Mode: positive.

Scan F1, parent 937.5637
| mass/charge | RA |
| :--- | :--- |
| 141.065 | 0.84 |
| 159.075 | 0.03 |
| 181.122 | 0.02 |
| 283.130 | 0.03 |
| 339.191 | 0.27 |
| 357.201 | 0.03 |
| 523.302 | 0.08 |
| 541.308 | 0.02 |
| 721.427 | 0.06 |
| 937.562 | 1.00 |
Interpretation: No confident match or formula. Elutes at 9.9 min.

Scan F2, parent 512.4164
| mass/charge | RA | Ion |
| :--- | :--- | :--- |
| 87.044 | 0.02 |  |
| 89.060 | 1.00 | C4H9O2+ |
| 133.086 | 0.59 | C6H13O3+ |
| 177.112 | 0.13 | C8H17O4+ |
| 221.139 | 0.03 |  |
| 239.149 | 0.06 | C10H23O6+ |
| 283.176 | 0.13 | C12H27O7+ |
| 327.202 | 0.40 | C14H31O8+ (C12H27N lost) |
Interpretation: Likely formula C26H54O8 ([M+NH4]+, ion C26H58NO8+). Class: Organooxygen compounds. Elutes at 9.9 min.
Chance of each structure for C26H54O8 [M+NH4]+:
- Dodecylheptaglycol, CCCCCCCCCCCCOCCOCCOCCOCCOCCOCCOCCO, p=0.30
- CCCCCCCCCCC(C)OCCOCCOCCOCCOCCOCCOCCO (in silico), p=0.05
- not listed, p=0.65

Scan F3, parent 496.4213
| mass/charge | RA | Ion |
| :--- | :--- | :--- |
| 81.070 | 0.03 |  |
| 86.060 | 0.03 |  |
| 87.044 | 0.03 |  |
| 89.059 | 1.00 |  |
| 95.085 | 0.05 | C7H11+ |
| 109.101 | 0.04 | C8H13+ |
| 133.086 | 0.54 |  |
| 177.112 | 0.10 |  |
| 179.180 | 0.05 | C13H23+ |
| 195.123 | 0.05 | C8H19O5+ |
| 197.190 | 0.18 | C13H25O+ |
| 239.149 | 0.06 | C10H23O6+ |
| 283.175 | 0.64 | C12H27O7+ |
Interpretation: Likely formula C26H54O7 ([M+NH4]+, ion C26H58NO7+). Class: Organooxygen compounds. Elutes at 10.0 min.
Chance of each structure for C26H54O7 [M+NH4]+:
- 3,6,9,12,15,18-Hexaoxadotriacontan-1-ol, CCCCCCCCCCCCCCOCCOCCOCCOCCOCCOCCO, p=0.30
- CCCCCCCCCCCCC(C)OCCOCCOCCOCCOCCOCCO (in silico), p=0.07
- not listed, p=0.63

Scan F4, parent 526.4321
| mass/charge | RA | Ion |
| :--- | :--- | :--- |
| 87.044 | 0.03 |  |
| 89.059 | 1.00 |  |
| 133.086 | 0.69 |  |
| 177.112 | 0.13 |  |
| 221.138 | 0.03 |  |
| 239.149 | 0.05 | C10H23O6+ |
| 283.176 | 0.05 | C12H27O7+ |
| 327.201 | 0.52 | C14H31O8+ (C13H29N lost) |
Interpretation: Likely formula C27H56O8 ([M+NH4]+, ion C27H60NO8+). Class: Organooxygen compounds. Elutes at 9.9 min.
Chance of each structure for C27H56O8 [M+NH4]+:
- CCCCCCCCCCCCCOCCOCCOCCOCCOCCOCCOCCO, p=0.19
- CCCCCCCCCCCC(C)OCCOCCOCCOCCOCCOCCOCCO (in silico), p=0.10
- not listed, p=0.71

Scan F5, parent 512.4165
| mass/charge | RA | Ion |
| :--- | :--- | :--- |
| 87.044 | 0.03 |  |
| 89.060 | 1.00 | C4H9O2+ |
| 116.071 | 0.06 |  |
| 133.086 | 0.62 | C6H13O3+ |
| 177.113 | 0.10 | C8H17O4+ |
| 195.122 | 0.03 |  |
| 221.139 | 0.02 |  |
| 239.150 | 0.06 |  |
| 283.176 | 0.11 |  |
| 327.202 | 0.42 |  |
Interpretation: Likely formula C26H54O8 ([M+NH4]+, ion C26H58NO8+). Elutes at 10.0 min.
Chance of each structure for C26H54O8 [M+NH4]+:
- Dodecylheptaglycol, CCCCCCCCCCCCOCCOCCOCCOCCOCCOCCOCCO, p=0.30
- CCCCCCCCCCC(C)OCCOCCOCCOCCOCCOCCOCCO (in silico), p=0.05
- not listed, p=0.65

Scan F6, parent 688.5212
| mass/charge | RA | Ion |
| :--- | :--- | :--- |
| 87.044 | 0.09 | C4H7O2+ |
| 89.060 | 1.00 | C4H9O2+ |
| 133.086 | 0.58 | C6H13O3+ |
| 177.112 | 0.12 | C8H17O4+ |
| 221.139 | 0.04 |  |
| 283.176 | 0.03 |  |
| 327.198 | 0.02 |  |
| 459.284 | 0.03 |  |
| 503.307 | 0.21 | C22H47O12+ (C12H27N lost) |
| 504.995 | 0.02 |  |
| 688.525 | 0.03 | precursor |
Interpretation: Likely formula C34H70O12 ([M+NH4]+, ion C34H74NO12+). Class: Organooxygen compounds. Elutes at 10.0 min.
Chance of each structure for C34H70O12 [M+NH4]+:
- CCCCCCCCCCCCOCCOCCOCCOCCOCCOCCOCCOCCOCCOCCOCCO, p=0.36
- CCCCCCCCCCC(C)OCCOCCOCCOCCOCCOCCOCCOCCOCCOCCOCCO (in silico), p=0.04
- not listed, p=0.60

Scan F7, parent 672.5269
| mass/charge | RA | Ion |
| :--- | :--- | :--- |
| 81.070 | 0.03 |  |
| 87.044 | 0.08 | C4H7O2+ |
| 89.060 | 1.00 | C4H9O2+ |
| 95.086 | 0.04 | C7H11+ |
| 109.101 | 0.03 |  |
| 131.071 | 0.03 |  |
| 133.086 | 0.67 | C6H13O3+ |
| 177.113 | 0.11 | C8H17O4+ |
| 179.180 | 0.02 |  |
| 197.190 | 0.14 | C13H25O+ |
| 221.139 | 0.03 |  |
| 257.297 | 0.02 |  |
| 283.176 | 0.03 |  |
| 365.341 | 0.02 |  |
| 415.260 | 0.03 |  |
| 459.282 | 0.26 |  |
| 564.504 | 0.02 |  |
| 672.527 | 0.04 | precursor |
Interpretation: Likely formula C34H70O11 ([M+NH4]+, ion C34H74NO11+). Class: Organooxygen compounds. Elutes at 10.0 min.
Chance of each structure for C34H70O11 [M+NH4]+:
- CCCCCCCCCCCCCCOCCOCCOCCOCCOCCOCCOCCOCCOCCOCCO, p=0.28
- CCCCCCCCCCCCC(C)OCCOCCOCCOCCOCCOCCOCCOCCOCCOCCO (in silico), p=0.05
- not listed, p=0.67

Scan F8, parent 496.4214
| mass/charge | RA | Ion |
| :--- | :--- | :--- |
| 81.069 | 0.04 |  |
| 86.059 | 0.02 |  |
| 89.059 | 1.00 |  |
| 95.085 | 0.05 | C7H11+ |
| 109.101 | 0.03 |  |
| 133.085 | 0.56 |  |
| 177.112 | 0.14 |  |
| 179.179 | 0.04 | C13H23+ |
| 195.122 | 0.04 | C8H19O5+ |
| 197.189 | 0.14 | C13H25O+ |
| 239.148 | 0.05 | C10H23O6+ |
| 241.217 | 0.02 |  |
| 283.175 | 0.55 | C12H27O7+ |
Interpretation: Likely formula C26H54O7 ([M+NH4]+, ion C26H58NO7+). Class: Organooxygen compounds. Elutes at 10.1 min.
Chance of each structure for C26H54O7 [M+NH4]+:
- 3,6,9,12,15,18-Hexaoxadotriacontan-1-ol, CCCCCCCCCCCCCCOCCOCCOCCOCCOCCOCCO, p=0.30
- CCCCCCCCCCCCC(C)OCCOCCOCCOCCOCCOCCO (in silico), p=0.07
- not listed, p=0.63

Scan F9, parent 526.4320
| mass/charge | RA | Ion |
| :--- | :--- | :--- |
| 87.044 | 0.03 |  |
| 89.059 | 1.00 |  |
| 133.086 | 0.67 |  |
| 177.112 | 0.11 |  |
| 183.175 | 0.03 |  |
| 221.140 | 0.03 |  |
| 239.149 | 0.04 | C10H23O6+ |
| 283.176 | 0.07 | C12H27O7+ |
| 327.202 | 0.52 | C14H31O8+ (C13H29N lost) |
Interpretation: Likely formula C27H56O8 ([M+NH4]+, ion C27H60NO8+). Class: Organooxygen compounds. Elutes at 9.7 min.
Chance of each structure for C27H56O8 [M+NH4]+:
- CCCCCCCCCCCCCOCCOCCOCCOCCOCCOCCOCCO, p=0.19
- CCCCCCCCCCCC(C)OCCOCCOCCOCCOCCOCCOCCO (in silico), p=0.10
- not listed, p=0.71

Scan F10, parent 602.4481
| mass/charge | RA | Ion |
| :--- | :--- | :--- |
| 87.044 | 0.08 | C4H7O2+ |
| 89.059 | 1.00 | C4H9O2+ |
| 133.086 | 0.56 | C6H13O3+ |
| 134.089 | 0.03 |  |
| 150.196 | 0.04 |  |
| 177.112 | 0.13 | C8H17O4+ |
| 403.313 | 0.04 |  |
| 429.120 | 0.04 |  |
| 459.282 | 0.17 |  |
| 589.328 | 0.04 |  |
Interpretation: Likely formula C29H60O11 ([M+NH4]+, ion C29H64NO11+). Class: Organooxygen compounds. Elutes at 9.7 min.
Chance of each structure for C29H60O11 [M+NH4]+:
- CCCCCCCCCOCCOCCOCCOCCOCCOCCOCCOCCOCCOCCO, p=0.18
- CCCCCCCC(C)OCCOCCOCCOCCOCCOCCOCCOCCOCCOCCO (in silico), p=0.03
- not listed, p=0.79

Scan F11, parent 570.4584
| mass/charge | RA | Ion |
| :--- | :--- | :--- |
| 87.044 | 0.05 | C4H7O2+ |
| 89.059 | 1.00 | C4H9O2+ |
| 133.086 | 0.59 | C6H13O3+ |
| 155.010 | 0.05 |  |
| 177.112 | 0.12 | C8H17O4+ |
| 221.139 | 0.03 |  |
| 239.149 | 0.02 |  |
| 283.175 | 0.04 | C12H27O7+ |
| 327.201 | 0.04 |  |
| 328.293 | 0.03 |  |
| 371.227 | 0.39 | C16H35O9+ (C13H29N lost) |
Interpretation: Likely formula C29H60O9 ([M+NH4]+, ion C29H64NO9+). Class: Organooxygen compounds. Elutes at 9.9 min.
Chance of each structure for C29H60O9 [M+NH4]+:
- CCCCCCCCCCCC(C)OCCOCCOCCOCCOCCOCCOCCOCCO, p=0.26
- CCCCCCCCCCCCCOCCOCCOCCOCCOCCOCCOCCOCCO, p=0.14
- CCCCCCCCCCC(CC)OCCOCCOCCOCCOCCOCCOCCOCCO (in silico), p=0.04
- CCCCCCC(CCCCCC)OCCOCCOCCOCCOCCOCCOCCOCCO (in silico), p=0.03
- not listed, p=0.53

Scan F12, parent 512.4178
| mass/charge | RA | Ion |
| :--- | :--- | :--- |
| 87.044 | 0.05 | C4H7O2+ |
| 89.059 | 1.00 | C4H9O2+ |
| 133.085 | 0.69 | C6H13O3+ |
| 177.112 | 0.12 | C8H17O4+ |
| 239.149 | 0.04 |  |
| 283.175 | 0.08 | C12H27O7+ |
| 327.201 | 0.45 | C14H31O8+ (C12H27N lost) |
Interpretation: Likely formula C26H54O8 ([M+NH4]+, ion C26H58NO8+). Class: Organooxygen compounds. Elutes at 10.1 min.
Chance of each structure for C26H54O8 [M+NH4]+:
- Dodecylheptaglycol, CCCCCCCCCCCCOCCOCCOCCOCCOCCOCCOCCO, p=0.30
- CCCCCCCCCCC(C)OCCOCCOCCOCCOCCOCCOCCO (in silico), p=0.05
- not listed, p=0.65

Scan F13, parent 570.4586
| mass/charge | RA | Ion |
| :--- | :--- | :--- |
| 87.044 | 0.04 | C4H7O2+ |
| 89.059 | 1.00 | C4H9O2+ |
| 90.063 | 0.13 |  |
| 133.086 | 0.58 | C6H13O3+ |
| 134.089 | 0.14 |  |
| 155.011 | 0.04 |  |
| 177.112 | 0.12 | C8H17O4+ |
| 178.116 | 0.05 |  |
| 225.770 | 0.02 |  |
| 284.179 | 0.03 |  |
| 331.794 | 0.02 |  |
| 371.228 | 0.21 | C16H35O9+ (C13H29N lost) |
| 372.232 | 0.26 |  |
Interpretation: Likely formula C29H60O9 ([M+NH4]+, ion C29H64NO9+). Class: Organooxygen compounds. Elutes at 10.0 min.
Chance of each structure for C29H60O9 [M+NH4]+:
- CCCCCCCCCCCC(C)OCCOCCOCCOCCOCCOCCOCCOCCO, p=0.26
- CCCCCCCCCCCCCOCCOCCOCCOCCOCCOCCOCCOCCO, p=0.14
- CCCCCCCCCCC(CC)OCCOCCOCCOCCOCCOCCOCCOCCO (in silico), p=0.04
- CCCCCCC(CCCCCC)OCCOCCOCCOCCOCCOCCOCCOCCO (in silico), p=0.03
- not listed, p=0.53

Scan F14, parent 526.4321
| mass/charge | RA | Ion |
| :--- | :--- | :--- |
| 87.044 | 0.03 |  |
| 89.059 | 1.00 |  |
| 133.086 | 0.67 |  |
| 177.112 | 0.13 |  |
| 221.138 | 0.03 |  |
| 239.149 | 0.03 |  |
| 283.175 | 0.07 | C12H27O7+ |
| 327.202 | 0.53 | C14H31O8+ (C13H29N lost) |
Interpretation: Likely formula C27H56O8 ([M+NH4]+, ion C27H60NO8+). Class: Organooxygen compounds. Elutes at 9.9 min.
Chance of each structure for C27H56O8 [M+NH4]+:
- CCCCCCCCCCCCCOCCOCCOCCOCCOCCOCCOCCO, p=0.19
- CCCCCCCCCCCC(C)OCCOCCOCCOCCOCCOCCOCCO (in silico), p=0.10
- not listed, p=0.71

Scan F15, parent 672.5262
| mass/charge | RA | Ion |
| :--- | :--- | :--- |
| 87.044 | 0.09 | C4H7O2+ |
| 89.060 | 1.00 | C4H9O2+ |
| 95.085 | 0.02 |  |
| 123.117 | 0.03 |  |
| 131.070 | 0.03 |  |
| 133.086 | 0.63 | C6H13O3+ |
| 177.112 | 0.15 | C8H17O4+ |
| 197.190 | 0.17 | C13H25O+ |
| 221.139 | 0.02 |  |
| 227.938 | 0.02 |  |
| 327.203 | 0.02 |  |
| 371.227 | 0.03 |  |
| 415.256 | 0.04 |  |
| 459.281 | 0.29 | C20H43O11+ |
| 586.955 | 0.02 |  |
| 672.523 | 0.03 | precursor |
Interpretation: Likely formula C34H70O11 ([M+NH4]+, ion C34H74NO11+). Class: Organooxygen compounds. Elutes at 9.9 min.
Chance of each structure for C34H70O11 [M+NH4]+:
- CCCCCCCCCCCCCCOCCOCCOCCOCCOCCOCCOCCOCCOCCOCCO, p=0.28
- CCCCCCCCCCCCC(C)OCCOCCOCCOCCOCCOCCOCCOCCOCCOCCO (in silico), p=0.05
- not listed, p=0.67

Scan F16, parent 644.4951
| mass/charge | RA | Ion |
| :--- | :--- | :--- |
| 87.044 | 0.07 | C4H7O2+ |
| 89.060 | 1.00 | C4H9O2+ |
| 131.071 | 0.02 |  |
| 133.086 | 0.65 | C6H13O3+ |
| 177.112 | 0.15 | C8H17O4+ |
| 221.139 | 0.03 |  |
| 283.176 | 0.03 |  |
| 327.200 | 0.02 |  |
| 371.230 | 0.03 |  |
| 390.997 | 0.02 |  |
| 415.253 | 0.05 | C18H39O10+ |
| 459.281 | 0.24 | C20H43O11+ (C12H27N lost) |
Interpretation: Likely formula C32H66O11 ([M+NH4]+, ion C32H70NO11+). Class: Organooxygen compounds. Elutes at 10.0 min.
Chance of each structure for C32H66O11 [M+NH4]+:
- CCCCCCCCCCCCOCCOCCOCCOCCOCCOCCOCCOCCOCCOCCO, p=0.37
- CC(C)CC(C)CC(CC(C)C)OCCOCCOCCOCCOCCOCCOCCOCCOCCOCCO, p=0.06
- CCCCCCCCCCC(C)OCCOCCOCCOCCOCCOCCOCCOCCOCCOCCO (in silico), p=0.04
- not listed, p=0.53

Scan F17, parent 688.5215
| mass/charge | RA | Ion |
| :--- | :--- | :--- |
| 87.044 | 0.10 | C4H7O2+ |
| 89.059 | 1.00 | C4H9O2+ |
| 131.070 | 0.02 |  |
| 133.086 | 0.65 | C6H13O3+ |
| 175.097 | 0.03 |  |
| 177.112 | 0.16 | C8H17O4+ |
| 221.139 | 0.02 |  |
| 283.176 | 0.03 |  |
| 325.689 | 0.02 |  |
| 327.202 | 0.03 |  |
| 415.255 | 0.03 |  |
| 459.280 | 0.02 |  |
| 503.307 | 0.23 | C22H47O12+ (C12H27N lost) |
| 688.518 | 0.02 | precursor |
Interpretation: Likely formula C34H70O12 ([M+NH4]+, ion C34H74NO12+). Class: Organooxygen compounds. Elutes at 10.1 min.
Chance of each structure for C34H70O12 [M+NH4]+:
- CCCCCCCCCCCCOCCOCCOCCOCCOCCOCCOCCOCCOCCOCCOCCO, p=0.36
- CCCCCCCCCCC(C)OCCOCCOCCOCCOCCOCCOCCOCCOCCOCCOCCO (in silico), p=0.04
- not listed, p=0.60

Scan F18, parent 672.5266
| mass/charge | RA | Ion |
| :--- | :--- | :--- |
| 87.044 | 0.11 | C4H7O2+ |
| 89.060 | 1.00 | C4H9O2+ |
| 131.070 | 0.03 |  |
| 133.086 | 0.63 | C6H13O3+ |
| 177.112 | 0.13 | C8H17O4+ |
| 197.190 | 0.08 | C13H25O+ |
| 221.139 | 0.03 |  |
| 371.226 | 0.02 |  |
| 459.281 | 0.29 | C20H43O11+ |
| 672.531 | 0.02 | precursor |
Interpretation: Likely formula C34H70O11 ([M+NH4]+, ion C34H74NO11+). Class: Organooxygen compounds. Elutes at 10.1 min.
Chance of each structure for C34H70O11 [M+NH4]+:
- CCCCCCCCCCCCCCOCCOCCOCCOCCOCCOCCOCCOCCOCCOCCO, p=0.28
- CCCCCCCCCCCCC(C)OCCOCCOCCOCCOCCOCCOCCOCCOCCOCCO (in silico), p=0.05
- not listed, p=0.67

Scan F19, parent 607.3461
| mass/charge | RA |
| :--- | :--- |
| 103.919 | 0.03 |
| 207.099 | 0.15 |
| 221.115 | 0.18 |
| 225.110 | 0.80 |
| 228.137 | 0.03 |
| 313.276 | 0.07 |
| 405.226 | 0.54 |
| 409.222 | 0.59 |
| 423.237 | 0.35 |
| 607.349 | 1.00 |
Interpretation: No confident match or formula. Elutes at 9.8 min.

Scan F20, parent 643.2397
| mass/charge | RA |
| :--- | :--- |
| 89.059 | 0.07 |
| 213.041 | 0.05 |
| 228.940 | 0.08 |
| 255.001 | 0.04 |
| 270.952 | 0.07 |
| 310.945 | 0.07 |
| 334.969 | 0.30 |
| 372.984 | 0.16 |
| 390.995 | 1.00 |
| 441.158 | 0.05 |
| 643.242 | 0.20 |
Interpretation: Not annotated. Elutes at 9.7 min.

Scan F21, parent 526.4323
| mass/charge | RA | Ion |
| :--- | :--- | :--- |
| 87.044 | 0.04 |  |
| 89.059 | 1.00 |  |
| 133.086 | 0.66 |  |
| 177.112 | 0.11 |  |
| 183.174 | 0.02 |  |
| 221.138 | 0.03 |  |
| 239.149 | 0.04 | C10H23O6+ |
| 283.175 | 0.07 | C12H27O7+ |
| 327.201 | 0.52 | C14H31O8+ (C13H29N lost) |
Interpretation: Likely formula C27H56O8 ([M+NH4]+, ion C27H60NO8+). Class: Organooxygen compounds. Elutes at 9.8 min.
Chance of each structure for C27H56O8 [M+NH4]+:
- CCCCCCCCCCCCCOCCOCCOCCOCCOCCOCCOCCO, p=0.19
- CCCCCCCCCCCC(C)OCCOCCOCCOCCOCCOCCOCCO (in silico), p=0.10
- not listed, p=0.71

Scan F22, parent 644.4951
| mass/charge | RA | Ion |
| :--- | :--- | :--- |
| 87.044 | 0.08 | C4H7O2+ |
| 89.059 | 1.00 | C4H9O2+ |
| 131.070 | 0.02 |  |
| 133.086 | 0.59 | C6H13O3+ |
| 177.112 | 0.14 | C8H17O4+ |
| 221.139 | 0.03 |  |
| 239.149 | 0.03 |  |
| 283.176 | 0.03 |  |
| 371.229 | 0.02 |  |
| 415.257 | 0.05 |  |
| 459.282 | 0.23 |  |
Interpretation: Likely formula C32H66O11 ([M+NH4]+, ion C32H70NO11+). Class: Organooxygen compounds. Elutes at 9.9 min.
Chance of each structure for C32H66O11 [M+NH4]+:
- CCCCCCCCCCCCOCCOCCOCCOCCOCCOCCOCCOCCOCCOCCO, p=0.37
- CC(C)CC(C)CC(CC(C)C)OCCOCCOCCOCCOCCOCCOCCOCCOCCOCCO, p=0.06
- CCCCCCCCCCC(C)OCCOCCOCCOCCOCCOCCOCCOCCOCCOCCO (in silico), p=0.04
- not listed, p=0.53

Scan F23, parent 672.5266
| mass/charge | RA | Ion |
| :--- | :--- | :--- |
| 81.069 | 0.05 | C6H9+ |
| 87.044 | 0.09 | C4H7O2+ |
| 89.060 | 1.00 | C4H9O2+ |
| 133.086 | 0.73 | C6H13O3+ |
| 140.173 | 0.04 |  |
| 177.113 | 0.14 | C8H17O4+ |
| 197.190 | 0.29 | C13H25O+ |
| 280.767 | 0.04 |  |
| 303.130 | 0.03 |  |
| 459.283 | 0.28 |  |
Interpretation: Likely formula C34H70O11 ([M+NH4]+, ion C34H74NO11+). Class: Organooxygen compounds. Elutes at 9.7 min.
Chance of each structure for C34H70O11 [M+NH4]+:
- CCCCCCCCCCCCCCOCCOCCOCCOCCOCCOCCOCCOCCOCCOCCO, p=0.28
- CCCCCCCCCCCCC(C)OCCOCCOCCOCCOCCOCCOCCOCCOCCOCCO (in silico), p=0.05
- not listed, p=0.67

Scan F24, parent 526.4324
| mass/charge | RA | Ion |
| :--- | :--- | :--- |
| 87.044 | 0.04 |  |
| 89.059 | 1.00 |  |
| 130.086 | 0.03 |  |
| 133.086 | 0.65 |  |
| 177.112 | 0.13 |  |
| 195.122 | 0.02 |  |
| 221.139 | 0.03 |  |
| 239.149 | 0.05 | C10H23O6+ |
| 283.176 | 0.06 | C12H27O7+ |
| 327.201 | 0.53 | C14H31O8+ (C13H29N lost) |
Interpretation: Likely formula C27H56O8 ([M+NH4]+, ion C27H60NO8+). Class: Organooxygen compounds. Elutes at 10.1 min.
Chance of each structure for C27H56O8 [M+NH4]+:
- CCCCCCCCCCCCCOCCOCCOCCOCCOCCOCCOCCO, p=0.19
- CCCCCCCCCCCC(C)OCCOCCOCCOCCOCCOCCOCCO (in silico), p=0.10
- not listed, p=0.71

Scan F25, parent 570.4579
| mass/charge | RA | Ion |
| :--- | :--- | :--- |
| 81.069 | 0.03 |  |
| 87.044 | 0.04 |  |
| 89.059 | 1.00 | C4H9O2+ |
| 95.085 | 0.05 | C7H11+ |
| 97.101 | 0.02 |  |
| 98.984 | 0.08 |  |
| 109.101 | 0.02 |  |
| 133.086 | 0.66 | C6H13O3+ |
| 155.010 | 0.32 |  |
| 156.013 | 0.05 |  |
| 177.112 | 0.13 | C8H17O4+ |
| 183.174 | 0.03 |  |
| 221.138 | 0.03 |  |
| 283.175 | 0.05 | C12H27O7+ |
| 327.200 | 0.04 | C14H31O8+ |
| 327.290 | 0.07 |  |
| 328.293 | 0.19 |  |
| 371.228 | 0.41 | C16H35O9+ (C13H29N lost) |
Interpretation: Likely formula C29H60O9 ([M+NH4]+, ion C29H64NO9+). Class: Organooxygen compounds. Elutes at 9.7 min.
Chance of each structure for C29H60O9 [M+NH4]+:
- CCCCCCCCCCCC(C)OCCOCCOCCOCCOCCOCCOCCOCCO, p=0.26
- CCCCCCCCCCCCCOCCOCCOCCOCCOCCOCCOCCOCCO, p=0.14
- CCCCCCCCCCC(CC)OCCOCCOCCOCCOCCOCCOCCOCCO (in silico), p=0.04
- CCCCCCC(CCCCCC)OCCOCCOCCOCCOCCOCCOCCOCCO (in silico), p=0.03
- not listed, p=0.53

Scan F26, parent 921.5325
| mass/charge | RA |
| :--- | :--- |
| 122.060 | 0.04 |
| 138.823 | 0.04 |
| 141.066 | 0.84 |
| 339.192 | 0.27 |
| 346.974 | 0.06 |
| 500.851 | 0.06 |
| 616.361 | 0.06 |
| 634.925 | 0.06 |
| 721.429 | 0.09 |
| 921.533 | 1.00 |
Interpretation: No annotation. Elutes at 9.8 min.

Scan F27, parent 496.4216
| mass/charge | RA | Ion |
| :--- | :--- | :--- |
| 81.070 | 0.02 |  |
| 86.060 | 0.07 |  |
| 87.044 | 0.04 |  |
| 89.059 | 1.00 |  |
| 95.086 | 0.04 |  |
| 123.116 | 0.04 | C9H15+ |
| 133.086 | 0.56 |  |
| 177.112 | 0.15 |  |
| 179.179 | 0.04 | C13H23+ |
| 195.123 | 0.05 | C8H19O5+ |
| 197.190 | 0.20 | C13H25O+ |
| 201.911 | 0.02 |  |
| 239.149 | 0.05 | C10H23O6+ |
| 283.176 | 0.61 | C12H27O7+ |
| 370.190 | 0.04 |  |
Interpretation: Likely formula C26H54O7 ([M+NH4]+, ion C26H58NO7+). Class: Organooxygen compounds. Elutes at 10.0 min.
Chance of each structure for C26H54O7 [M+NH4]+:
- 3,6,9,12,15,18-Hexaoxadotriacontan-1-ol, CCCCCCCCCCCCCCOCCOCCOCCOCCOCCOCCO, p=0.30
- CCCCCCCCCCCCC(C)OCCOCCOCCOCCOCCOCCO (in silico), p=0.07
- not listed, p=0.63

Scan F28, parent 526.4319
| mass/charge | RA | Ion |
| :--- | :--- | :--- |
| 87.044 | 0.03 |  |
| 89.059 | 1.00 |  |
| 133.086 | 0.62 |  |
| 177.112 | 0.12 |  |
| 221.138 | 0.03 |  |
| 239.149 | 0.05 | C10H23O6+ |
| 283.176 | 0.04 | C12H27O7+ |
| 327.202 | 0.53 | C14H31O8+ (C13H29N lost) |
Interpretation: Likely formula C27H56O8 ([M+NH4]+, ion C27H60NO8+). Elutes at 10.1 min.
Chance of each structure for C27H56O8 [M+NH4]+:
- CCCCCCCCCCCCCOCCOCCOCCOCCOCCOCCOCCO, p=0.19
- CCCCCCCCCCCC(C)OCCOCCOCCOCCOCCOCCOCCO (in silico), p=0.10
- not listed, p=0.71

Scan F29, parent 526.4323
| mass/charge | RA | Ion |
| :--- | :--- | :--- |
| 87.044 | 0.04 |  |
| 89.059 | 1.00 |  |
| 133.086 | 0.62 |  |
| 177.112 | 0.11 |  |
| 221.138 | 0.03 |  |
| 239.149 | 0.05 | C10H23O6+ |
| 283.176 | 0.05 | C12H27O7+ |
| 327.201 | 0.51 | C14H31O8+ (C13H29N lost) |
Interpretation: Likely formula C27H56O8 ([M+NH4]+, ion C27H60NO8+). Class: Organooxygen compounds. Elutes at 10.0 min.
Chance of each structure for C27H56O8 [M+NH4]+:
- CCCCCCCCCCCCCOCCOCCOCCOCCOCCOCCOCCO, p=0.19
- CCCCCCCCCCCC(C)OCCOCCOCCOCCOCCOCCOCCO (in silico), p=0.10
- not listed, p=0.71

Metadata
Species: Amycolatopsis japonicum
Instrument: Orbitrap ID-X
Preparation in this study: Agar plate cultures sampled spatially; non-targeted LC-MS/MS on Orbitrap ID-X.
This injection: setting: agar plate
Dataset: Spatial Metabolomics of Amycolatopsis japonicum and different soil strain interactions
